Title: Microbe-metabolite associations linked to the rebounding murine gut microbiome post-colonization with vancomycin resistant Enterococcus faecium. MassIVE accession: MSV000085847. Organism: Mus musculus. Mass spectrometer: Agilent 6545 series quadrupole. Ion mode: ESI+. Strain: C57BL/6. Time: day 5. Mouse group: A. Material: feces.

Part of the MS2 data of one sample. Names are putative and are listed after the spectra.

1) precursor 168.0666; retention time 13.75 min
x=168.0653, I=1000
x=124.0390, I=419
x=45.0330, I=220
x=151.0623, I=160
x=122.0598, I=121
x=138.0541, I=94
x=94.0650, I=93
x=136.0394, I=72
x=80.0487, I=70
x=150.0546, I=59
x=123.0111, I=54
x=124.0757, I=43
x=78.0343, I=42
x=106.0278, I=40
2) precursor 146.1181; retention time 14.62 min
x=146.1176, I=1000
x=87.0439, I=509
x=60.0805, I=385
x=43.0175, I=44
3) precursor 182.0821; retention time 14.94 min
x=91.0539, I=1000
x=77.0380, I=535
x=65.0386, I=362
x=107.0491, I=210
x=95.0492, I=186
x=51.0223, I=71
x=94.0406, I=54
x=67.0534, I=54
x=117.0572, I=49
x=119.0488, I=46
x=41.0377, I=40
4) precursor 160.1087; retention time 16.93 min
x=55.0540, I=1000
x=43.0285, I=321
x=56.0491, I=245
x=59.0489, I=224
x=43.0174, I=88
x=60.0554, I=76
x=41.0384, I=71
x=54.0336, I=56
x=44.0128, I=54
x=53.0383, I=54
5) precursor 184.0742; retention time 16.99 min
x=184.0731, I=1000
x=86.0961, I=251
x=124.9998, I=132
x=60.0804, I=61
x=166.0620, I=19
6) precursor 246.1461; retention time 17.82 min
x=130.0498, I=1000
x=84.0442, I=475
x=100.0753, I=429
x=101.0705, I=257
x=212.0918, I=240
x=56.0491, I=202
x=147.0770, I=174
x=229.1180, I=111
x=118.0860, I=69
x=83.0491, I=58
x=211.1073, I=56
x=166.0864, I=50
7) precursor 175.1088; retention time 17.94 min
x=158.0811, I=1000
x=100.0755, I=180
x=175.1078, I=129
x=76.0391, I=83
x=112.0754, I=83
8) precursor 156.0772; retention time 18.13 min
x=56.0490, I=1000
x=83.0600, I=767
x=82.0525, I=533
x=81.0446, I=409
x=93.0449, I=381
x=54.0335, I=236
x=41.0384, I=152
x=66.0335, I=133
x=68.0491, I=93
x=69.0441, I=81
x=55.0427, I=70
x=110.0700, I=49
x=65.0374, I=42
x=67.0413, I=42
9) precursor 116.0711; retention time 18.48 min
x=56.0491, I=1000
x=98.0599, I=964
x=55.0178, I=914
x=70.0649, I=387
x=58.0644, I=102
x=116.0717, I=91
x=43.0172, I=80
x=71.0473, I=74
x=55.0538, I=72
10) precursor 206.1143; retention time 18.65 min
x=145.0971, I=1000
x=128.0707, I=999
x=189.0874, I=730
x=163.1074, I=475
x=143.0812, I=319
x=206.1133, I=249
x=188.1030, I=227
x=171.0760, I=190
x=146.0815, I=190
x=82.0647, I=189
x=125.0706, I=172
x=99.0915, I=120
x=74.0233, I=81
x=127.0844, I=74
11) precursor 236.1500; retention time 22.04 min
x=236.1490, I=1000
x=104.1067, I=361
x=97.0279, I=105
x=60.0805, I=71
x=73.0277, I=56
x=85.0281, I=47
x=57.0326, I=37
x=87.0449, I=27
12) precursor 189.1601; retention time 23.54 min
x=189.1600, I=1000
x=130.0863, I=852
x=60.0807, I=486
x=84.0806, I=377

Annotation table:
1 (168.0666): The ion is C8H10NO3+.
Fragment ions: m/z 168.0653 C8H10NO3+ precursor; m/z 151.0623 C8H9NO2+•; m/z 150.0546 C8H8NO2+ loss of H2O; m/z 138.0541 C7H8NO2+ loss of CH2O; m/z 136.0394 C7H6NO2+ loss of CH4O; m/z 124.0757 C7H10NO+ loss of CO2; m/z 124.0390 C6H6NO2+ loss of C2H4O; m/z 122.0598 C7H8NO+ loss of CH2O2; m/z 106.0278 C6H4NO+ loss of C2H6O2; m/z 94.0650 C6H8N+ loss of C2H2O3; m/z 80.0487 C5H6N+ loss of C3H4O3; m/z 78.0343 C5H4N+ loss of C3H6O3; m/z 45.0330 C2H5O+ loss of C6H5NO2
2 (146.1181): The ion is C7H16NO2+.
Fragment ions: m/z 146.1176 C7H16NO2+ precursor; m/z 87.0439 C4H7O2+ loss of C3H9N; m/z 60.0805 C3H10N+ loss of C4H6O2; m/z 43.0175 C2H3O+ loss of C5H13NO
3 (182.0821): The ion is C9H12NO3+.
Fragment ions: m/z 119.0488 C8H7O+ loss of CH5NO2; m/z 107.0491 C7H7O+ loss of C2H5NO2; m/z 95.0492 C6H7O+ loss of C3H5NO2; m/z 91.0539 C7H7+ loss of C2H5NO3; m/z 77.0380 C6H5+ loss of C3H7NO3; m/z 67.0534 C5H7+ loss of C4H5NO3; m/z 65.0386 C5H5+ loss of C4H7NO3; m/z 51.0223 C4H3+ loss of C5H9NO3; m/z 41.0377 C3H5+ loss of C6H7NO3
4 (160.1087): C6H14N3O2+; most likely C6H13N3O2 as [M+H]+. No structure assigned.
Fragment ions: m/z 59.0489 C3H7O+ loss of C3H7N3O; m/z 56.0491 C3H6N+ loss of C3H8N2O2; m/z 55.0540 C4H7+ loss of C2H7N3O2; m/z 54.0336 C3H4N+ loss of C3H10N2O2; m/z 53.0383 C4H5+ loss of C2H9N3O2; m/z 44.0128 CH2NO+ loss of C5H12N2O; m/z 43.0174 C2H3O+ loss of C4H11N3O; m/z 41.0384 C3H5+ loss of C3H9N3O2
Chance of each structure for C6H13N3O2 [M+H]+: delta-guanidinovaleric acid, N=C(N)NCCCCC(=O)O: 29%; none of these: 71%
5 (184.0742): The ion is C5H15NO4P+.
Fragment ions: m/z 184.0731 C5H15NO4P+ precursor; m/z 166.0620 C5H13NO3P+ loss of H2O; m/z 124.9998 C2H6O4P+ loss of C3H9N; m/z 86.0961 C5H12N+ loss of H3PO4; m/z 60.0804 C3H10N+ loss of C2H5O4P
6 (246.1461): C10H20N3O4+; most likely C10H19N3O4 as [M+H]+. No structure assigned. Likely class: Carboxylic acids and derivatives.
Fragment ions: m/z 229.1180 C10H17N2O4+ loss of NH3; m/z 211.1073 C10H15N2O3+ loss of H2O + NH3; m/z 166.0864 C9H12NO2+ loss of CH8N2O2; m/z 147.0770 C5H11N2O3+ loss of C5H9NO; m/z 130.0498 C5H8NO3+ loss of C5H12N2O; m/z 118.0860 C5H12NO2+ loss of C5H8N2O2; m/z 101.0705 C4H9N2O+ loss of C6H11NO3; m/z 100.0753 C5H10NO+ loss of C5H10N2O3; m/z 84.0442 C4H6NO+ loss of C6H14N2O3; m/z 83.0491 C5H7O+ loss of C5H13N3O3; m/z 56.0491 C3H6N+ loss of C7H14N2O4
Chance of each structure for C10H19N3O4 [M+H]+: 5-amino-2-(5-aminopentanoylamino)-5-oxopentanoic acid, NCCCCC(=O)NC(CCC(N)=O)C(=O)O (in silico): 20%; none of these: 80%
7 (175.1088): C7H15N2O3+; most likely C7H14N2O3 as [M+H]+. No structure assigned. Likely class: Carboxylic acids and derivatives.
Fragment ions: m/z 175.1078 C7H15N2O3+ precursor; m/z 158.0811 C7H12NO3+ loss of NH3; m/z 112.0754 C6H10NO+ loss of CH5NO2; m/z 100.0755 C5H10NO+ loss of C2H5NO2; m/z 76.0391 C2H6NO2+ loss of C5H9NO
Chance of each structure for C7H14N2O3 [M+H]+: 2-(5-aminopentanoylamino)acetic acid, NCCCCC(=O)NCC(=O)O (in silico): 22%; none of these: 78%
8 (156.0772): Neutral formula C6H9N3O2 ([M+H]+); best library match histidine, SMILES NC(Cc1cnc[nH]1)C(=O)O.
Fragment ions: m/z 93.0449 C5H5N2+ loss of CH5NO2; m/z 83.0600 C4H7N2+ (*Cc1cnc[nH]1); m/z 81.0446 C4H5N2+ (*Cc1cnc[nH]1); m/z 68.0491 C4H6N+ loss of C2H4N2O2; m/z 66.0335 C4H4N+ loss of C2H6N2O2; m/z 56.0490 C3H6N+ loss of C3H4N2O2; m/z 54.0335 C3H4N+ loss of C3H6N2O2
9 (116.0711): The ion is C5H10NO2+.
Fragment ions: m/z 116.0717 C5H10NO2+ precursor; m/z 98.0599 C5H8NO+ loss of H2O; m/z 70.0649 C4H8N+ loss of CH2O2; m/z 58.0644 C3H8N+ loss of C2H2O2; m/z 56.0491 C3H6N+ loss of C2H4O2; m/z 55.0538 C4H7+ loss of CH3NO2; m/z 55.0178 C3H3O+ loss of C2H7NO; m/z 43.0172 C2H3O+ loss of C3H7NO
10 (206.1143): C7H16N3O4+; most likely C7H15N3O4 as [M+H]+. No structure assigned. Likely class: Carboxylic acids and derivatives.
Fragment ions: m/z 206.1133 C7H16N3O4+ precursor; m/z 189.0874 C7H13N2O4+ loss of NH3; m/z 188.1030 C7H14N3O3+ loss of H2O; m/z 171.0760 C7H11N2O3+ loss of H2O + NH3; m/z 163.1074 C6H15N2O3+ loss of HNCO; m/z 146.0815 C6H12NO3+ loss of CH4N2O; m/z 145.0971 C6H13N2O2+ loss of CH3NO2; m/z 143.0812 C6H11N2O2+ loss of CH5NO2; m/z 128.0707 C6H10NO2+ loss of CH6N2O2; m/z 125.0706 C6H9N2O+ loss of CH7NO3; m/z 99.0915 C5H11N2+ loss of C2H5NO4; m/z 82.0647 C5H8N+ loss of C2H8N2O4; m/z 74.0233 C2H4NO2+ loss of C5H12N2O2
Chance of each structure for C7H15N3O4 [M+H]+: 2-amino-6-(carbamoylamino)-4-hydroxyhexanoic acid, NC(=O)NCCC(O)CC(N)C(=O)O: 17%; 2-amino-6-(carbamoylamino)-5-hydroxyhexanoic acid, NC(=O)NCC(O)CCC(N)C(=O)O (in silico): 14%; none of these: 69%
11 (236.1500): C10H22NO5+; most likely C10H22NO5 as [M]+. No structure assigned.
Fragment ions: m/z 236.1490 C10H22NO5+ precursor; m/z 104.1067 C5H14NO+ loss of C5H8O4; m/z 97.0279 C5H5O2+ loss of C5H17NO3; m/z 85.0281 C4H5O2+ loss of C6H17NO3; m/z 73.0277 C3H5O2+ loss of C7H17NO3; m/z 60.0805 C3H10N+ loss of C7H12O5; m/z 57.0326 C3H5O+ loss of C7H17NO4
Chance of each structure for C10H22NO5 [M]+: C[N+](C)(C)CCOC1OCC(O)C(O)C1O (in silico): 8%; C[N+](C)(C)CCOC1OC(CO)C(O)C1O (in silico): 7%; none of these: 85%
12 (189.1601): The ion is C9H21N2O2+. Likely class: Carboxylic acids and derivatives.
Fragment ions: m/z 189.1600 C9H21N2O2+ precursor; m/z 130.0863 C6H12NO2+ loss of C3H9N; m/z 84.0806 C5H10N+ loss of C4H11NO2; m/z 60.0807 C3H10N+ loss of C6H11NO2
